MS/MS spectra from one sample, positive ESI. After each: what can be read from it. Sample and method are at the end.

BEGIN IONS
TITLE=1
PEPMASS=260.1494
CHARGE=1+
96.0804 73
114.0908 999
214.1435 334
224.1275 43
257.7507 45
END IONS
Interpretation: Fragment formulas: 224.1275 C12H18NO3+, 214.1435 C11H20NO3+, 114.0908 C6H12NO+, 96.0804 C6H10N+. Likely formula C12H21NO5 ([M+H]+, ion C12H22NO5+). Confidence 0.98. Observed at 480 s.
Structure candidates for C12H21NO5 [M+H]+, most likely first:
- 6-(5-carboxypentylamino)-6-oxohexanoic acid, O=C(O)CCCCCNC(=O)CCCCC(=O)O 0.46
- 6-(6-aminohexanoyloxy)-6-oxohexanoic acid, NCCCCCC(=O)OC(=O)CCCCC(=O)O 0.07
- other 0.47

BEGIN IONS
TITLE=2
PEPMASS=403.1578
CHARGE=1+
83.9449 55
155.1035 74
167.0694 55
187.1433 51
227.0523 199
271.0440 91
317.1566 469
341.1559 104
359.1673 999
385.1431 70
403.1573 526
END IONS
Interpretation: Assigned ions: 359.1673 C15H28NaO8+, 317.1566 C13H26NaO7+, 227.0523 C8H12NaO6+. Likely formula C16H28O10 ([M+Na]+, ion C16H28NaO10+). Confidence 0.99. Observed at 486 s.

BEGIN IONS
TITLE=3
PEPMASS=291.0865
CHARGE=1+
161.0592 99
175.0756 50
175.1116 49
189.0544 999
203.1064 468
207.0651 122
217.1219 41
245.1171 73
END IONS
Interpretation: Fragments: 207.0651 C11H11O4+, 203.1064 C13H15O2+, 189.0544 C11H9O3+, 161.0592 C10H9O2+. The ion is C15H15O6+. Confidence 1.00. Observed at 497 s.

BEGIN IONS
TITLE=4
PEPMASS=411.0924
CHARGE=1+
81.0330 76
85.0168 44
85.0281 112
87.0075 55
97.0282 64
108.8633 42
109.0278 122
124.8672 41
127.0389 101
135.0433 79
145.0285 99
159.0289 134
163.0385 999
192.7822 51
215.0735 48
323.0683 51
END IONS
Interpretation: Fragments: 163.0385 C9H7O3+, 159.0289 C6H7O5+, 109.0278 C6H5O2+. The ion is C18H19O11+. Confidence 0.99. Observed at 498 s.

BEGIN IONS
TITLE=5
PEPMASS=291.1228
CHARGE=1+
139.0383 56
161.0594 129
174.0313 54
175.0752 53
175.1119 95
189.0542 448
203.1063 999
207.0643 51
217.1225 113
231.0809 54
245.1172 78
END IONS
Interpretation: Fragments: 203.1063 C13H15O2+, 189.0542 C11H9O3+, 161.0594 C10H9O2+. Likely formula C16H18O5 ([M+H]+, ion C16H19O5+). Confidence 0.73. Observed at 499 s.
Structure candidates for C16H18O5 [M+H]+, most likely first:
- Oidiolactone L, CC12CCCC3(C)c4cc(=O)occ4C(O)C(OC1=O)C23 0.17
- CC=CC12C(=O)OC3(C)OC4(C)OC(=O)C(=CC1C)C4C32 0.06
- other 0.77

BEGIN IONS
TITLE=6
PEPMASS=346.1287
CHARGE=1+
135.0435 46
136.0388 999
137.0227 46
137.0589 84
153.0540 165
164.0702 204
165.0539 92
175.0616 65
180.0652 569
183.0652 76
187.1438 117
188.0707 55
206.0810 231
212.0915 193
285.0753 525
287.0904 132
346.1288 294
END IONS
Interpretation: Assigned ions: 180.0652 C9H10NO3+, 136.0388 C7H6NO2+. Likely formula C18H19NO6 ([M+H]+, ion C18H20NO6+). Confidence 0.75. Observed at 508 s.

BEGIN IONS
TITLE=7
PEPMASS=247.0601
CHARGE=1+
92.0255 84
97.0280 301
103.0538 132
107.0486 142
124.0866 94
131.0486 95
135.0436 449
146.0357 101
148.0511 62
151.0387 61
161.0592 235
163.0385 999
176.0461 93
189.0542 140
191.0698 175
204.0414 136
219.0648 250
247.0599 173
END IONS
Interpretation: Fragment formulas: 163.0385 C9H7O3+, 135.0436 C8H7O2+. The ion is C13H11O5+. Confidence 1.00. Observed at 517 s.

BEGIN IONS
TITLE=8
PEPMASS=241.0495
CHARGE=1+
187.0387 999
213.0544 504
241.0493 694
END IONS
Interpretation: Main product ions: 213.0544 C13H9O3+, 187.0387 C11H7O3+. Likely formula C14H8O4 ([M+H]+, ion C14H9O4+). Confidence 0.72. Observed at 522 s.
Structure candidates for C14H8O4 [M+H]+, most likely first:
- 5,8-dihydroxyanthracene-1,4-dione, O=C1C=CC(=O)c2cc3c(O)ccc(O)c3cc21 0.14
- other 0.86

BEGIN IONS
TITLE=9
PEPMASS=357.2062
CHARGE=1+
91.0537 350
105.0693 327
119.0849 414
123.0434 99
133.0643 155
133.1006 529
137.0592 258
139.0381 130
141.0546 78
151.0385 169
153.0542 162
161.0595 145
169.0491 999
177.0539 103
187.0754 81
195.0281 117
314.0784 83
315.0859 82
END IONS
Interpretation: Fragment formulas: 169.0491 C8H9O4+, 133.1006 C10H13+, 119.0849 C9H11+. The ion is C22H29O4+. Confidence 1.00. Observed at 530 s.
Structure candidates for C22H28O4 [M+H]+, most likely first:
- C=C1CCCC23OC4=C(CC2(C)C(C)CCC13C)C(=O)C(OC)=CC4=O 0.05
- Neodactyloquinone, C=C1CCCC2C1(C)CCC1(C)CC3=C(OC21C)C(=O)C=C(OC)C3=O 0.04
- C=C1CCCC2=C1C(C)CC(C)C2(C)CC1=C(O)C(=O)C=C(OC)C1=O 0.04
- COC1=CC(=O)C2=C(CC3(C)C(C)CCC45CC4(C)CCCC35O2)C1=O 0.03
- other 0.84

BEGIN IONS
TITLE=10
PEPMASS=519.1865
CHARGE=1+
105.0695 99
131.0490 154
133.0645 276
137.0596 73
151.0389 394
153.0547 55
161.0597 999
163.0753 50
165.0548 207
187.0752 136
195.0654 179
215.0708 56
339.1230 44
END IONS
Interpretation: Fragments: 161.0597 C10H9O2+, 151.0389 C8H7O3+. The ion is C26H31O11+. Confidence 0.98. Observed at 533 s.

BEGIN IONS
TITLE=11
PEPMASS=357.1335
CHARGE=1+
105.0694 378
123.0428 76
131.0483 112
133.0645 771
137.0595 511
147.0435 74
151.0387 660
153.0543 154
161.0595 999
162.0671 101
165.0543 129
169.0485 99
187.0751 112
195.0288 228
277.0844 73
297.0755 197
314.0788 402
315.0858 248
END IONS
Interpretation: The ion is C20H21O6+. Confidence 0.99. Observed at 534 s.

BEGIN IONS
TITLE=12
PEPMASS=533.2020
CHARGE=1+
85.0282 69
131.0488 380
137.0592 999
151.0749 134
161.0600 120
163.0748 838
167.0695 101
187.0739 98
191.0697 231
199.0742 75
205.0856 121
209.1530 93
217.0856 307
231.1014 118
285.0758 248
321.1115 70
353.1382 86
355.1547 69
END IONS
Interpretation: Fragment formulas: 163.0748 C10H11O2+, 137.0592 C8H9O2+, 131.0488 C9H7O+. The ion is C27H33O11+. Confidence 0.95. Observed at 538 s.

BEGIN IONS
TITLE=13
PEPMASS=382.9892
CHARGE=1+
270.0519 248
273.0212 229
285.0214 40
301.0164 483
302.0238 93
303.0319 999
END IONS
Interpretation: Likely formula C15H10O8S2 ([M+H]+, ion C15H11O8S2+). Confidence 0.91. Observed at 546 s.

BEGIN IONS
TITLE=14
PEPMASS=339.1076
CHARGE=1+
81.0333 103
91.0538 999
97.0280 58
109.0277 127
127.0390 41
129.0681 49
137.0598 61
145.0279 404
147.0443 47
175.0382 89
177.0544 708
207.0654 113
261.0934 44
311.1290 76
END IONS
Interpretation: The ion is C16H19O8+. Confidence 1.00. Observed at 551 s.

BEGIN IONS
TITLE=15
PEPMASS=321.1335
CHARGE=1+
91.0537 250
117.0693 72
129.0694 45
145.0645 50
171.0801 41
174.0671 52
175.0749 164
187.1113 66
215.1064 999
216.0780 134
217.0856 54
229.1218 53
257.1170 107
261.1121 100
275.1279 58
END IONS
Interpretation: Fragment formulas: 215.1064 C14H15O2+, 175.0749 C11H11O2+, 91.0537 C7H7+. Likely formula C17H20O6 ([M+H]+, ion C17H21O6+). Confidence 0.83. Observed at 555 s.

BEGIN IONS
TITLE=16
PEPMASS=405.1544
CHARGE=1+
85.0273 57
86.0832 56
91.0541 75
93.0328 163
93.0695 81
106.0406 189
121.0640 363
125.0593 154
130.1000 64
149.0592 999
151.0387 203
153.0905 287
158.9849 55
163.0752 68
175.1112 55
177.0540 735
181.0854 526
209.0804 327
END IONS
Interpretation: Main product ions: 181.0854 C10H13O3+, 177.0540 C10H9O3+, 149.0592 C9H9O2+. Likely formula C21H24O8 ([M+H]+, ion C21H25O8+). Confidence 0.94. Observed at 557 s.
Structure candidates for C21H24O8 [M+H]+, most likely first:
- Mallotophenone, COc1c(C)c(O)c(C(C)=O)c(O)c1Cc1c(O)c(C(C)=O)c(O)c(C)c1OC 0.35
- other 0.65

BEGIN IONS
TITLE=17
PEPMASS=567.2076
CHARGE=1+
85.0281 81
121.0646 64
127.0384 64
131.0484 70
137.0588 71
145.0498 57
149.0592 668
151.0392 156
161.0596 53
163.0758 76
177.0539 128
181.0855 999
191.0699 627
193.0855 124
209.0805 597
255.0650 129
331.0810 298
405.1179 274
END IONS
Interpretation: Main product ions: 209.0805 C11H13O4+, 191.0699 C11H11O3+, 181.0855 C10H13O3+, 149.0592 C9H9O2+. The ion is C27H35O13+. Confidence 0.99. Observed at 562 s.

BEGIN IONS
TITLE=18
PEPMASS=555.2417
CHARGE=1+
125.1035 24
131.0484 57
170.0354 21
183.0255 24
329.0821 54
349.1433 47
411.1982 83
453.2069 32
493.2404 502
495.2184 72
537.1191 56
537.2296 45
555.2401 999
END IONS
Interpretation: Peaks explained: 493.2404 C24H38NaO9+, 411.1982 C19H32NaO8+. Likely formula C25H40O12 ([M+Na]+, ion C25H40NaO12+). Confidence 0.94. Observed at 563 s.

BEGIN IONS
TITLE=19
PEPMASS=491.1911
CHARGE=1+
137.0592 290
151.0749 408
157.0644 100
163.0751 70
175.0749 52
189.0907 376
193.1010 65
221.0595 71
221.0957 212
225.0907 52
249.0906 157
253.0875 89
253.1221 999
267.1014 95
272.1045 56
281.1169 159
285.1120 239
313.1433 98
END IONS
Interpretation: Main product ions: 253.1221 C17H17O2+, 189.0907 C12H13O2+, 151.0749 C9H11O2+, 137.0592 C8H9O2+. Best ion formula, uncertain: C25H31O10+. Confidence 0.78. Observed at 567 s.

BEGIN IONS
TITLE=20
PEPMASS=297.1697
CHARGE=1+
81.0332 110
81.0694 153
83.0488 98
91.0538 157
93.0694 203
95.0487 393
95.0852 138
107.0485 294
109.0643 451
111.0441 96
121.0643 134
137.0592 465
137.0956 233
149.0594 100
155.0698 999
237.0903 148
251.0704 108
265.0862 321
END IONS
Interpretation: Main product ions: 155.0698 C8H11O3+, 137.0592 C8H9O2+, 109.0643 C7H9O+, 95.0487 C6H7O+. The ion is C16H25O5+. Confidence 0.99. Observed at 568 s.

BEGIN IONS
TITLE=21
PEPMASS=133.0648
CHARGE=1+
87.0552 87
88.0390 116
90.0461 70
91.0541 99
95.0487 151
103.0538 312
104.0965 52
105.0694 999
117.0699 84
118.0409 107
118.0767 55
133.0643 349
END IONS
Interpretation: Fragments: 105.0694 C8H9+, 103.0538 C8H7+. The ion is C9H9O+. Confidence 1.00. Observed at 570 s.

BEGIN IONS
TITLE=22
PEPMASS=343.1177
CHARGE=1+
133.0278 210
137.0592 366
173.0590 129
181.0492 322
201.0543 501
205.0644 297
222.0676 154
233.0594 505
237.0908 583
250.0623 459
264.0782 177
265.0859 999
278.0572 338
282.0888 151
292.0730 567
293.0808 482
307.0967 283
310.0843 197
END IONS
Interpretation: Fragment formulas: 293.0808 C18H13O4+, 265.0859 C17H13O3+, 237.0908 C16H13O2+, 233.0594 C16H9O2+, 201.0543 C12H9O3+, 137.0592 C8H9O2+. Likely formula C19H18O6 ([M+H]+, ion C19H19O6+). Confidence 0.99. Observed at 577 s.
Structure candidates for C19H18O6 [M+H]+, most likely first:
- Decarboxylated 8,5'-diferulic acid, COc1cc(C=Cc2cc(C=CC(=O)O)cc(OC)c2O)ccc1O 0.14
- COc1cc(C=Cc2cc(O)c(OC)cc2C=CC(=O)O)ccc1O 0.08
- other 0.78

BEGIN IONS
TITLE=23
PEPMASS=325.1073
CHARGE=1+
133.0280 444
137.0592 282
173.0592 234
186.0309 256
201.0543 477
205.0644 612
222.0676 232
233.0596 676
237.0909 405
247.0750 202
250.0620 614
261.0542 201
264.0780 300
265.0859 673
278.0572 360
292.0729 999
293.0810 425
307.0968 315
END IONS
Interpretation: Main product ions: 265.0859 C17H13O3+, 237.0909 C16H13O2+, 233.0596 C16H9O2+, 205.0644 C15H9O+, 201.0543 C12H9O3+, 133.0280 C8H5O2+. The ion is C19H17O5+. Confidence 1.00. Observed at 578 s.
Structure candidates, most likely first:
- COc1cc(-c2cc3cc(C=CC=O)cc(OC)c3o2)ccc1O as [M+H]+ 0.10
- Decarboxylated 8,5'-diferulic acid, COc1cc(C=Cc2cc(C=CC(=O)O)cc(OC)c2O)ccc1O as [M+H-H2O]+ 0.05
- other 0.85

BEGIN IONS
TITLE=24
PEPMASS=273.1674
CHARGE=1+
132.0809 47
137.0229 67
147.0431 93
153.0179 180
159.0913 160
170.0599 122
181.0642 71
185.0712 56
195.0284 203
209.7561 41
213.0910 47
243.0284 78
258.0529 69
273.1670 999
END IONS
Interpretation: Unknown. Observed at 580 s.

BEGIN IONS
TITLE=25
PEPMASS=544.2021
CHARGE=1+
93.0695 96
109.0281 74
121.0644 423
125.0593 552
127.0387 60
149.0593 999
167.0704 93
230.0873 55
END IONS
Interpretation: Peaks explained: 167.0704 C9H11O3+, 149.0593 C9H9O2+, 125.0593 C7H9O2+, 121.0644 C8H9O+, 109.0281 C6H5O2+, 93.0695 C7H9+. Likely formula C24H30O13 ([M+NH4]+, ion C24H34NO13+). Confidence 0.99. Observed at 580 s.

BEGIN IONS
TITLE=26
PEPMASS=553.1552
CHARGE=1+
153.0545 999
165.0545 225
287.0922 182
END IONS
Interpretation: Fragment formulas: 165.0545 C9H9O3+, 153.0545 C8H9O3+. The ion is C25H29O14+. Confidence 1.00. Observed at 582 s.

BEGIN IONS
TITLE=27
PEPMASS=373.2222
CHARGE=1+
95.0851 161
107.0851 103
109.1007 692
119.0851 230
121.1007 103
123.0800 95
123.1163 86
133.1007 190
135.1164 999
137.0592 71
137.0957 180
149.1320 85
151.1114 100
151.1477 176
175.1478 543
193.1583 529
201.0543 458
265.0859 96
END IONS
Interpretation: Fragment formulas: 135.1164 C10H15+, 109.1007 C8H13+. Likely formula C19H32O7 ([M+H]+, ion C19H33O7+). Confidence 0.83. Observed at 583 s.

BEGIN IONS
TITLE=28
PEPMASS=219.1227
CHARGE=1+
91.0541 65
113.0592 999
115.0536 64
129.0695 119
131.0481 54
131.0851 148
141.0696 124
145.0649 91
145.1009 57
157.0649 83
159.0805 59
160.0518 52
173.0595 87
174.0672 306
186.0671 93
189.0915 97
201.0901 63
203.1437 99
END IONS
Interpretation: Fragment formulas: 129.0695 C10H9+, 115.0536 C9H7+, 113.0592 C6H9O2+, 91.0541 C7H7+. Likely formula C10H18O5 ([M+H]+, ion C10H19O5+). Confidence 0.96. Observed at 588 s.
Structure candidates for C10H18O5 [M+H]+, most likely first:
- 2-[2-(2-hydroxyethoxy)ethoxy]ethyl 2-methylprop-2-enoate, C=C(C)C(=O)OCCOCCOCCO 0.09
- O=C(OCCOCCOCCO)C1CC1 (in silico) 0.05
- other 0.86

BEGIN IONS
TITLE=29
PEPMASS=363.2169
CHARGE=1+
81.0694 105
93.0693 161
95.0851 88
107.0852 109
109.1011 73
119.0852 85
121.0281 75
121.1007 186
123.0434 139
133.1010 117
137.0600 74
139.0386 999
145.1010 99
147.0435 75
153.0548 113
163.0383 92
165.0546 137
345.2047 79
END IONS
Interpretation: Fragment formulas: 139.0386 C7H7O3+, 121.1007 C9H13+. The ion is C21H31O5+. Confidence 1.00. Observed at 593 s.

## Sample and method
Source: Sorghum bicolor
Acquired on: Orbitrap Fusion
Strain: accession PI29
Method: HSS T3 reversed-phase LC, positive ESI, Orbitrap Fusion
Material: root
Dataset: Sorghum Root Metabolomics
